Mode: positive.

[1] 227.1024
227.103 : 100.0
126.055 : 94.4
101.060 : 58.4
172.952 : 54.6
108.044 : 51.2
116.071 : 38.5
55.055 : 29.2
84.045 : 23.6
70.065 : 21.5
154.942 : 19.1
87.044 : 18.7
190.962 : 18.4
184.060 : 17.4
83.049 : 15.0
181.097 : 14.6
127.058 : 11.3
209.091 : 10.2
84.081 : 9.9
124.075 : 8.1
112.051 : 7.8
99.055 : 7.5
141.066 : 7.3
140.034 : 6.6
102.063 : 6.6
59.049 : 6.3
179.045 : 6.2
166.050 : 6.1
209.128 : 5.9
The ion is C10H15N2O4+. Estimated probability 0.99. Elutes at 21 s.
Peaks:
227.103: C10H15N2O4+ precursor
184.060: C8H10NO4+
181.097: C9H13N2O2+
179.045: C8H7N2O3+
166.050: C8H8NO3+
141.066: C6H9N2O2+
140.034: C6H6NO3+
126.055: C6H8NO2+
124.075: C7H10NO+
116.071: C5H10NO2+
108.044: C6H6NO+
101.060: C5H9O2+
99.055: C4H7N2O+
87.044: C4H7O2+
84.081: C5H10N+
84.045: C4H6NO+
83.049: C5H7O+
70.065: C4H8N+
59.049: C3H7O+
55.055: C4H7+

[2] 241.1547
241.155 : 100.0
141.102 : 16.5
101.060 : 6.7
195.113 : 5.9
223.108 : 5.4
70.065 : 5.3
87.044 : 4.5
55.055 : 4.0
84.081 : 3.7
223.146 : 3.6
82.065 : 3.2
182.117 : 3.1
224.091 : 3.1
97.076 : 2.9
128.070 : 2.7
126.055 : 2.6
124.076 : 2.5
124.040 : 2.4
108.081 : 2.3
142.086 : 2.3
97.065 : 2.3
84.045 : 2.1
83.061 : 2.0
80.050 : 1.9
C12H21N2O3+; most likely C12H20N2O3 as [M+H]+. No structure assigned. Estimated probability 0.80. Elutes at 30 s.
Peaks:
241.155: C12H21N2O3+ precursor
195.113: C10H15N2O2+
182.117: C10H16NO2+
142.086: C7H12NO2+
141.102: C7H13N2O+
128.070: C6H10NO2+
126.055: C6H8NO2+
124.076: C7H10NO+
124.040: C6H6NO2+
108.081: C7H10N+
101.060: C5H9O2+
97.076: C5H9N2+
97.065: C6H9O+
87.044: C4H7O2+
84.081: C5H10N+
84.045: C4H6NO+
83.061: C4H7N2+
82.065: C5H8N+
80.050: C5H6N+
70.065: C4H8N+
55.055: C4H7+

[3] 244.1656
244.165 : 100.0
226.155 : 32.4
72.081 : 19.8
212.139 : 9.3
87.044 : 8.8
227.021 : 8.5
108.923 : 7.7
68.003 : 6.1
Tentative composition C11H22N3O3+. Estimated probability 0.77. Elutes at 106 s.
Peaks:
244.165: C11H22N3O3+ precursor
226.155: C11H20N3O2+
212.139: C10H18N3O2+
87.044: C4H7O2+
72.081: C4H10N+

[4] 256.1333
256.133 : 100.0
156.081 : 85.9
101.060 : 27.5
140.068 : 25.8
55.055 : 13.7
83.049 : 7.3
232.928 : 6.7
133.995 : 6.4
C16H18NO2+; most likely C16H18NO2 as [M]+. No structure assigned. Class: Pyridines and derivatives. Estimated probability 0.95. Elutes at 144 s.
Candidates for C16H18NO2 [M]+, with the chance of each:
O=C(O)CCCC[n+]1ccc(-c2ccccc2)cc1 (in silico), p=0.18
O=C(O)CCCC[n+]1cccc(-c2ccccc2)c1 (in silico), p=0.03
not listed, p=0.79
Peaks:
256.133: C16H18NO2+ precursor
156.081: C11H10N+
101.060: C5H9O2+
83.049: C5H7O+
55.055: C4H7+

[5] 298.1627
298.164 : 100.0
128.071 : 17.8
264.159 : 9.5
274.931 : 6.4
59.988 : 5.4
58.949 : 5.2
Unknown. Elutes at 160 s.

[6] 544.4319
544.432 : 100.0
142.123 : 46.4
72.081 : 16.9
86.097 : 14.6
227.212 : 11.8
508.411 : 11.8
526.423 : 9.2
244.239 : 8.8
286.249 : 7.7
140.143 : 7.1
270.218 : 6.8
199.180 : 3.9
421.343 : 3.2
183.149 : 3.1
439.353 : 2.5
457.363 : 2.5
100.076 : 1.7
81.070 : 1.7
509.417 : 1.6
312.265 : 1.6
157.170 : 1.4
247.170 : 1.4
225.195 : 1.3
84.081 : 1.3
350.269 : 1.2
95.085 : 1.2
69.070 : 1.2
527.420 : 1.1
C29H58N3O6+; most likely C29H57N3O6 as [M+H]+. No structure assigned. Estimated probability 0.72. Elutes at 238 s.
Peaks:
544.432: C29H58N3O6+ precursor
526.423: C29H56N3O5+
508.411: C29H54N3O4+
457.363: C25H49N2O5+
439.353: C25H47N2O4+
286.249: C15H32N3O2+
270.218: C14H28N3O2+
244.239: C13H30N3O+
227.212: C13H27N2O+
199.180: C11H23N2O+
183.149: C10H19N2O+
142.123: C8H16NO+
140.143: C9H18N+
86.097: C5H12N+
72.081: C4H10N+

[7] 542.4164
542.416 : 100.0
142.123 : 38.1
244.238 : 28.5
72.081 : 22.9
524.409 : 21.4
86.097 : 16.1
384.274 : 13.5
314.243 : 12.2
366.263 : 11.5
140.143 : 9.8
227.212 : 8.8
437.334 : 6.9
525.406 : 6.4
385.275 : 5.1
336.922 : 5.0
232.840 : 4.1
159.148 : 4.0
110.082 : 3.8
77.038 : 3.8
The ion is C29H56N3O6+. Estimated probability 0.97. Elutes at 242 s.
Peaks:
542.416: C29H56N3O6+ precursor
384.274: C21H38NO5+
366.263: C21H36NO4+
314.243: C16H32N3O3+
244.238: C13H30N3O+
227.212: C13H27N2O+
142.123: C8H16NO+
140.143: C9H18N+
86.097: C5H12N+
77.038: C6H5+
72.081: C4H10N+

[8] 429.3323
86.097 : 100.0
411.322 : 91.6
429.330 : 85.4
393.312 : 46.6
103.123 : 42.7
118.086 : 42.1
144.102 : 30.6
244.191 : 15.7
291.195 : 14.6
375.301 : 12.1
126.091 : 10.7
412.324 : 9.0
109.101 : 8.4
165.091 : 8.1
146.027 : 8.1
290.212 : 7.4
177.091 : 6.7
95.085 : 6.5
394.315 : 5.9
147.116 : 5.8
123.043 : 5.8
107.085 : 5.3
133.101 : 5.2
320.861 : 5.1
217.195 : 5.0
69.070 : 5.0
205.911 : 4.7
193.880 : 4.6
Tentative composition C23H45N2O5+. Estimated probability 0.70. Elutes at 253 s.
Candidates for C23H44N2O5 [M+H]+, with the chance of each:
NCCCCCNC(=O)CCCCCCCC(O)C(O)CC=CCCCCC(=O)O (in silico), p=0.07
CCNCC(O)(CCCCCCCC(CC=O)CC1CCC(O)C(C)N1)CC(=O)O, p=0.04
not listed, p=0.89
Peaks:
429.330: C23H45N2O5+ precursor
411.322: C23H43N2O4+
393.312: C23H41N2O3+
375.301: C23H39N2O2+
244.191: C13H26NO3+
217.195: C16H25+
177.091: C11H13O2+
165.091: C10H13O2+
147.116: C11H15+
144.102: C7H14NO2+
133.101: C10H13+
126.091: C7H12NO+
118.086: C5H12NO2+
109.101: C8H13+
107.085: C8H11+
103.123: C5H15N2+
95.085: C7H11+
86.097: C5H12N+
69.070: C5H9+

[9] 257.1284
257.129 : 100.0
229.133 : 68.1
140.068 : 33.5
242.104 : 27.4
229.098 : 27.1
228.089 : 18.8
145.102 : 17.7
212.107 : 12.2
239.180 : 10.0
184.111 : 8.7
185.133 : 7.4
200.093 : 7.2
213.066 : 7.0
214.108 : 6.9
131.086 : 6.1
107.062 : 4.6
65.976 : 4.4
The ion is C15H17N2O2+. Estimated probability 1.00. Elutes at 255 s.
Peaks:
257.129: C15H17N2O2+ precursor
242.104: C14H14N2O2+•
229.133: C14H17N2O+
229.098: C13H13N2O2+
228.089: C13H12N2O2+•
213.066: C12H9N2O2+
212.107: C14H14NO+
200.093: C12H12N2O+•
185.133: C14H17+
184.111: C13H14N+
145.102: C11H13+
131.086: C10H11+

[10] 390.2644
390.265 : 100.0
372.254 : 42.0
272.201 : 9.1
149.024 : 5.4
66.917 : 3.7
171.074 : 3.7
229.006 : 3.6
C23H36NO4+; most likely C23H35NO4 as [M+H]+. No structure assigned. Estimated probability 0.83. Elutes at 265 s.
Peaks:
390.265: C23H36NO4+ precursor
372.254: C23H34NO3+
272.201: C18H26NO+
149.024: C8H5O3+

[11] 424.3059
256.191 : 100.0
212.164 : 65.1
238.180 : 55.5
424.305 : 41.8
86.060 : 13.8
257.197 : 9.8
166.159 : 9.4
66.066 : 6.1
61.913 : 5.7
Tentative composition C24H42NO5+. Estimated probability 0.66. Elutes at 275 s.
Peaks:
424.305: C24H42NO5+ precursor
256.191: C14H26NO3+
238.180: C14H24NO2+
212.164: C12H22NO2+
166.159: C11H20N+
86.060: C4H8NO+

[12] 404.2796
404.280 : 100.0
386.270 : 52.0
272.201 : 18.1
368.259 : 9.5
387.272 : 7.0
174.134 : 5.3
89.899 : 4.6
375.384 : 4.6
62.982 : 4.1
C24H38NO4+; most likely C24H37NO4 as [M+H]+. No structure assigned. Estimated probability 0.90. Elutes at 276 s.
Peaks:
404.280: C24H38NO4+ precursor
386.270: C24H36NO3+
368.259: C24H34NO2+
272.201: C18H26NO+

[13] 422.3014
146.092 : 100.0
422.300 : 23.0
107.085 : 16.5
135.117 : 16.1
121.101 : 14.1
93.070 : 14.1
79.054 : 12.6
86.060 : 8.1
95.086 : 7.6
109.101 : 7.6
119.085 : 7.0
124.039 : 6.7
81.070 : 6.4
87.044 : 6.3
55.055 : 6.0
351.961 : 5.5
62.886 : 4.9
Tentative composition C23H40N3O4+. Estimated probability 0.75. Elutes at 290 s.
Peaks:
422.300: C23H40N3O4+ precursor
146.092: C5H12N3O2+
135.117: C10H15+
124.039: C6H6NO2+
121.101: C9H13+
119.085: C9H11+
109.101: C8H13+
107.085: C8H11+
95.086: C7H11+
93.070: C7H9+
87.044: C4H7O2+
86.060: C4H8NO+
81.070: C6H9+
79.054: C6H7+
55.055: C4H7+

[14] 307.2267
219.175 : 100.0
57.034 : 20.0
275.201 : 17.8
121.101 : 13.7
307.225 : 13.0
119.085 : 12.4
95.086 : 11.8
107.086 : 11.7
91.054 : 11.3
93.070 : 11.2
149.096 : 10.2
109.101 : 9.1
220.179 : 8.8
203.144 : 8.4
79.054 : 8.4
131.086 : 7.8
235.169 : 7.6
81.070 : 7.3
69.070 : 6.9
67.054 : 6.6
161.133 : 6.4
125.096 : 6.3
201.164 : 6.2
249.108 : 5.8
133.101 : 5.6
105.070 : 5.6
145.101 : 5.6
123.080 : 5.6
The ion is C19H31O3+. Estimated probability 1.00. Elutes at 423 s.
Peaks:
307.225: C19H31O3+ precursor
275.201: C18H27O2+
235.169: C15H23O2+
219.175: C15H23O+
203.144: C14H19O+
201.164: C15H21+
161.133: C12H17+
149.096: C10H13O+
145.101: C11H13+
133.101: C10H13+
131.086: C10H11+
125.096: C8H13O+
123.080: C8H11O+
121.101: C9H13+
119.085: C9H11+
109.101: C8H13+
107.086: C8H11+
105.070: C8H9+
95.086: C7H11+
93.070: C7H9+
91.054: C7H7+
81.070: C6H9+
79.054: C6H7+
69.070: C5H9+
67.054: C5H7+
57.034: C3H5O+

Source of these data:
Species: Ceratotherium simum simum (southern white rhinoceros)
Instrument: Q Exactive
Latitude and longitude as deposited: 32.88 N, 117.23 W
Setting: zoo
Health: healthy
Sex: female
Extract: methanol-water (1:1)
Method: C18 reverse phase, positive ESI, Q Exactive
Material: feces
Title: SD Zoo - Rhino fecal samples 2019
